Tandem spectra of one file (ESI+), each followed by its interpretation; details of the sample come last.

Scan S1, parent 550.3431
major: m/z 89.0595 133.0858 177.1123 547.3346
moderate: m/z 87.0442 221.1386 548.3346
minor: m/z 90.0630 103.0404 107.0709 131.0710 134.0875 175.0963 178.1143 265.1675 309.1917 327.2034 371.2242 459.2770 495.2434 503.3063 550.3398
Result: Likely formula C23H48O13 ([M+NH4]+, ion C23H52NO13+). Likely class: Organooxygen compounds. tR 2.8 min.
Candidates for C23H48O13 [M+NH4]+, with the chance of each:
  OCCOCCOCCOCCOCCOCCOCCOCCOCCOCCOCCOCO (in silico) 0.06
  OCCOCCOCCOCCOCCOCCOCCOCCOCCOCCOCC(O)CO (in silico) 0.05
  none of these 0.89
Annotated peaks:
  87.0442 = C4H7O2+
  89.0595 = C4H9O2+
  131.0710 = C6H11O3+
  175.0963 = C8H15O4+
  177.1123 = C8H17O4+
  221.1386 = C10H21O5+
  503.3063 = C22H47O12+

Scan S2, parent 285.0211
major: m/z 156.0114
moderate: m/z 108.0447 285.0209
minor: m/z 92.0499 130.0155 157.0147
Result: [M+H]+ of C10H9ClN4O2S: Sulfachloropyridazine, Nc1ccc(S(=O)(=O)Nc2ccc(Cl)nn2)cc1. Likely class: Benzene and substituted derivatives. tR 2.7 min.
Candidates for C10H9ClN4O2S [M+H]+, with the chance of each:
  Sulfachloropyridazine, Nc1ccc(S(=O)(=O)Nc2ccc(Cl)nn2)cc1 0.91
  Sulfaclozine, Nc1ccc(S(=O)(=O)Nc2cncc(Cl)n2)cc1 0.04
  none of these 0.05
Annotated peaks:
  92.0499 = C6H6N+
  108.0447 = C6H6NO+
  156.0114 = C6H6NO2S+
  285.0209 = C10H10ClN4O2S+ precursor

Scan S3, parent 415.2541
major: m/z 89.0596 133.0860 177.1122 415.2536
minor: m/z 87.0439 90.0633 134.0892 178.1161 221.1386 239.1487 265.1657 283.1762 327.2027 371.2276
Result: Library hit: Nonaethylene glycol; C18H38O10; [M+H]+; C(COCCOCCOCCOCCO)OCCOCCOCCOCCO. Class: Organic oxygen compounds / Organooxygen compounds. tR 2.5 min.
Annotated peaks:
  87.0439 = C4H7O2+
  89.0596 = C4H9O2+
  177.1122 = C8H17O4+
  221.1386 = C10H21O5+
  239.1487 = C10H23O6+
  371.2276 = C16H35O9+
  415.2536 = C18H39O10+ precursor

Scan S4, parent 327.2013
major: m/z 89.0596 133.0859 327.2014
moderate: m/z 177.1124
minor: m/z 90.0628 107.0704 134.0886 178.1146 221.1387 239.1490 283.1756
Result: Composition C14H31O8+; not identified further. Likely class: Organooxygen compounds. tR 2.3 min.
Annotated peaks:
  89.0596 = C4H9O2+
  177.1124 = C8H17O4+
  221.1387 = C10H21O5+
  239.1490 = C10H23O6+
  283.1756 = C12H27O7+
  327.2014 = C14H31O8+ precursor

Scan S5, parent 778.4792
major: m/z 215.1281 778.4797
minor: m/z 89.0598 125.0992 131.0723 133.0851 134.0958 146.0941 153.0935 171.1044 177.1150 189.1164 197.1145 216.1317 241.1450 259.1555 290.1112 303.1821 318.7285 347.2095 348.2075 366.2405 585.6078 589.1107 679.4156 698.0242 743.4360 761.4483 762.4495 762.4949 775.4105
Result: Composition C35H72NO17+; not identified further. tR 4.0 min.
Annotated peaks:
  89.0598 = C4H9O2+
  215.1281 = C11H19O4+
  303.1821 = C18H25NO3+•
  762.4495 = C34H68NO17+
  778.4797 = C35H72NO17+ precursor

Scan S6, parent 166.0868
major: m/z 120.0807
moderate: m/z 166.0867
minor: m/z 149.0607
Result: [M+H]+ of C9H11NO2: Phenylalanine, NC(Cc1ccccc1)C(=O)O. Likely class: Carboxylic acids and derivatives. tR 0.6 min.
Candidates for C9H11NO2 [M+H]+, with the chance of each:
  Phenylalanine, NC(Cc1ccccc1)C(=O)O 0.93
  none of these 0.07
Annotated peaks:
  120.0807 = C8H10N+ phenylalanine immonium
  166.0867 = C9H12NO2+ precursor

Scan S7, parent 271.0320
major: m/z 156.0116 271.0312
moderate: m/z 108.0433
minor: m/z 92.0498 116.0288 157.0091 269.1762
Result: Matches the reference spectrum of sulfamethizole. Formula C9H10N4O2S2, ion [M+H]+, structure Cc1nnc(NS(=O)(=O)c2ccc(N)cc2)s1. (Benzenoids / Benzene and substituted derivatives). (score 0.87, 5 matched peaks). tR 2.4 min.
Annotated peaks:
  92.0498 = C6H6N+
  108.0433 = C4H4N4+•
  156.0116 = C6H6NO2S+
  271.0312 = C9H11N4O2S2+ precursor

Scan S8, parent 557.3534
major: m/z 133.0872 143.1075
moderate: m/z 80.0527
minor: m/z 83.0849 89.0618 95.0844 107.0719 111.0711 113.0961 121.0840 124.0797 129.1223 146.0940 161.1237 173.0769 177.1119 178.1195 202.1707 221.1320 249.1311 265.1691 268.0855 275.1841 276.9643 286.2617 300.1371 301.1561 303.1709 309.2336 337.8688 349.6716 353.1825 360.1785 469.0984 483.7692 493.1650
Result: Composition C26H53O12+; not identified further. tR 4.3 min.
Annotated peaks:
  83.0849 = C6H11+
  113.0961 = C7H13O+
  143.1075 = C8H15O2+
  177.1119 = C8H17O4+
  221.1320 = C17H17+

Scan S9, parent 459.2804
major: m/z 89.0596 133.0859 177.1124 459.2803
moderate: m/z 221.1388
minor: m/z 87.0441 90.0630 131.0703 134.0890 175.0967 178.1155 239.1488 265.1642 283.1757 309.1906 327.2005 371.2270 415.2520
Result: decaethylene glycol, C20H42O11, [M+H]+, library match (level 2). SMILES C(COCCOCCOCCOCCOCCO)OCCOCCOCCOCCO. Compound class: Organic oxygen compounds / Organooxygen compounds. tR 2.6 min.
Annotated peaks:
  87.0441 = C4H7O2+
  89.0596 = C4H9O2+
  131.0703 = C6H11O3+
  175.0967 = C8H15O4+
  177.1124 = C8H17O4+
  221.1388 = C10H21O5+
  239.1488 = C10H23O6+
  265.1642 = C12H25O6+
  283.1757 = C12H27O7+
  309.1906 = C14H29O7+
  327.2005 = C14H31O8+
  371.2270 = C16H35O9+
  459.2803 = C20H43O11+ precursor

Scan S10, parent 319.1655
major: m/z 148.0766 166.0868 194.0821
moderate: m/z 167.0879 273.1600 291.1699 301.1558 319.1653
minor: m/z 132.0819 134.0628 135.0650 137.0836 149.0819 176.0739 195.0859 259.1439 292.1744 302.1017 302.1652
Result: Likely formula C17H22N2O4 ([M+H]+, ion C17H23N2O4+). tR 3.3 min.
Annotated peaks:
  135.0650 = C5H11O4+
  148.0766 = C9H10NO+
  166.0868 = C9H12NO2+
  194.0821 = C10H12NO3+
  259.1439 = C15H19N2O2+
  273.1600 = C16H21N2O2+
  291.1699 = C16H23N2O3+
  319.1653 = C17H23N2O4+ precursor

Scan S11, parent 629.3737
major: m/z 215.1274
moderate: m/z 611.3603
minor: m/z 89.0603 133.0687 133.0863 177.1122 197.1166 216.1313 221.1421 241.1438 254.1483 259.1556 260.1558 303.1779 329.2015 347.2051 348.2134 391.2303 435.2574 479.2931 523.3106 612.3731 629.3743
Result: Likely formula C29H56O14 ([M+H]+, ion C29H57O14+). tR 3.9 min.
Candidates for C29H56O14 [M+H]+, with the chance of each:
  O=C(O)CCCCCCCC(=O)OCCOCCOCCOCCOCCOCCOCCOCCOCCOCCO (in silico) 0.20
  none of these 0.80
Annotated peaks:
  89.0603 = C4H9O2+
  177.1122 = C8H17O4+
  215.1274 = C11H19O4+
  241.1438 = C13H21O4+
  347.2051 = C17H31O7+
  523.3106 = C25H47O11+
  629.3743 = C29H57O14+ precursor

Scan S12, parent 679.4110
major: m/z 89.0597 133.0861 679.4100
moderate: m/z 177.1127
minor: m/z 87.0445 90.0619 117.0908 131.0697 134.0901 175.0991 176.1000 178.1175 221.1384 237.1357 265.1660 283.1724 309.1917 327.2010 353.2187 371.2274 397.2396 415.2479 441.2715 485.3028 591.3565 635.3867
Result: Composition C30H63O16+; not identified further. Likely class: Organooxygen compounds. tR 3.1 min.
Annotated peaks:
  87.0445 = C4H7O2+
  89.0597 = C4H9O2+
  117.0908 = C6H13O2+
  131.0697 = C6H11O3+
  177.1127 = C8H17O4+
  221.1384 = C10H21O5+
  309.1917 = C14H29O7+
  591.3565 = C26H55O14+
  635.3867 = C28H59O15+
  679.4100 = C30H63O16+ precursor

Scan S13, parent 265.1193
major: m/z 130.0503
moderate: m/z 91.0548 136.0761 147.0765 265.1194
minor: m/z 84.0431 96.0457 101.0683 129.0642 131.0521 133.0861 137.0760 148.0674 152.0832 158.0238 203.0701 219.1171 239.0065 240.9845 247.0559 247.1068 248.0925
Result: [M+H]+ of C13H16N2O4: Phenylacetylglutamine, NC(=O)CCC(NC(=O)Cc1ccccc1)C(=O)O. Likely class: Carboxylic acids and derivatives. tR 2.0 min.
Candidates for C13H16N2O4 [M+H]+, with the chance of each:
  Phenylacetylglutamine, NC(=O)CCC(NC(=O)Cc1ccccc1)C(=O)O 0.92
  none of these 0.08
Annotated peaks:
  91.0548 = C7H7+ benzyl/tropylium
  130.0503 = C5H8NO3+
  136.0761 = C8H10NO+
  147.0765 = C5H11N2O3+
  247.1068 = C13H15N2O3+
  248.0925 = C13H14NO4+
  265.1194 = C13H17N2O4+ precursor

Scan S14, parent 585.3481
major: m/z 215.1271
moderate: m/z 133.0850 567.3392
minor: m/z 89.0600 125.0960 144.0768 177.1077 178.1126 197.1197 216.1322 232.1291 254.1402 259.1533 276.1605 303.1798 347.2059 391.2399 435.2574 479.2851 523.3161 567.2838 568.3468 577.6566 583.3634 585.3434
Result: Likely formula C27H52O13 ([M+H]+, ion C27H53O13+). tR 3.8 min.
Candidates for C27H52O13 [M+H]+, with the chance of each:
  O=C(O)CCCCCCCC(=O)OCCOCCOCCOCCOCCOCCOCCOCCOCCO (in silico) 0.17
  O=C(CCCCCCCC(=O)OCCOCCOCCOCCOCCO)OCCOCCOCCOCCO (in silico) 0.04
  none of these 0.79
Annotated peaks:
  89.0600 = C4H9O2+
  125.0960 = C8H13O+
  215.1271 = C11H19O4+
  259.1533 = C13H23O5+
  347.2059 = C17H31O7+
  435.2574 = C21H39O9+
  567.3392 = C27H51O12+
  585.3434 = C27H53O13+ precursor

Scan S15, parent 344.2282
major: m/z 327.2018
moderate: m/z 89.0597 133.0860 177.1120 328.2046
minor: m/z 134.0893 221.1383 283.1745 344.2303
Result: [M+NH4]+ of C14H30O8: heptaethylene glycol, OCCOCCOCCOCCOCCOCCOCCO. Likely class: Organooxygen compounds. tR 2.3 min.
Candidates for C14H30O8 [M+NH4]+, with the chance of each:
  heptaethylene glycol, OCCOCCOCCOCCOCCOCCOCCO 0.97
  none of these 0.03
Annotated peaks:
  89.0597 = C4H9O2+
  177.1120 = C8H17O4+
  327.2018 = C14H31O8+
  344.2303 = C14H34NO8+ precursor

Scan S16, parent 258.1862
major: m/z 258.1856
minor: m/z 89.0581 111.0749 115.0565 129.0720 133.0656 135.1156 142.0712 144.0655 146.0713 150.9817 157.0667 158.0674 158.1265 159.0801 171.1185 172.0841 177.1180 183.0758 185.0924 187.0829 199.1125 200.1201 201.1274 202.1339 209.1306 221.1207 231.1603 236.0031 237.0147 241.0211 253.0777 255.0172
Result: Composition C17H24NO+; not identified further. tR 2.8 min.
Annotated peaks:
  133.0656 = C9H9O+
  159.0801 = C11H11O+
  199.1125 = C14H15O+
  200.1201 = C14H16O+•
  201.1274 = C14H17O+
  258.1856 = C17H24NO+ precursor

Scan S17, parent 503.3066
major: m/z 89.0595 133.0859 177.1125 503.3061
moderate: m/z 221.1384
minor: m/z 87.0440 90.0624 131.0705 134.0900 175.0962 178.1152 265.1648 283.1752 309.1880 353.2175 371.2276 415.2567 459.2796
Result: [M+H]+ of undecaethylene glycol (C22H46O12); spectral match. OCCOCCOCCOCCOCCOCCOCCOCCOCCOCCOCCO. Class: Organic oxygen compounds > Organooxygen compounds. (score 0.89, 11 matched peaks). tR 2.7 min.
Annotated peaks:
  87.0440 = C4H7O2+
  89.0595 = C4H9O2+
  131.0705 = C6H11O3+
  175.0962 = C8H15O4+
  177.1125 = C8H17O4+
  221.1384 = C10H21O5+
  265.1648 = C12H25O6+
  283.1752 = C12H27O7+
  503.3061 = C22H47O12+ precursor

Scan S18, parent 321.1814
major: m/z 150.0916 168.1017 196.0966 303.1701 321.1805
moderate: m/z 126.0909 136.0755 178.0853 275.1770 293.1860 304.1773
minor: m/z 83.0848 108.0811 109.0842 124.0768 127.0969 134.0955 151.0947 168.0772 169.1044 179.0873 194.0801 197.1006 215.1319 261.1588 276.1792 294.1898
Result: Likely formula C17H24N2O4 ([M+H]+, ion C17H25N2O4+). tR 3.4 min.
Annotated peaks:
  83.0848 = C6H11+
  108.0811 = C7H10N+
  126.0909 = C7H12NO+
  136.0755 = C8H10NO+
  150.0916 = C9H12NO+
  168.1017 = C9H14NO2+
  178.0853 = C10H12NO2+
  196.0966 = C10H14NO3+
  261.1588 = C15H21N2O2+
  293.1860 = C16H25N2O3+
  303.1701 = C17H23N2O3+
  304.1773 = C17H24N2O3+•
  321.1805 = C17H25N2O4+ precursor

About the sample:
Sample origin: Homo sapiens
Acquired on: maXis
Study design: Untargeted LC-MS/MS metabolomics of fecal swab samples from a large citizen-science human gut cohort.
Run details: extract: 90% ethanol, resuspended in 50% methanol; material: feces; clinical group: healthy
Project: AmericanGut3K dataset
Accession: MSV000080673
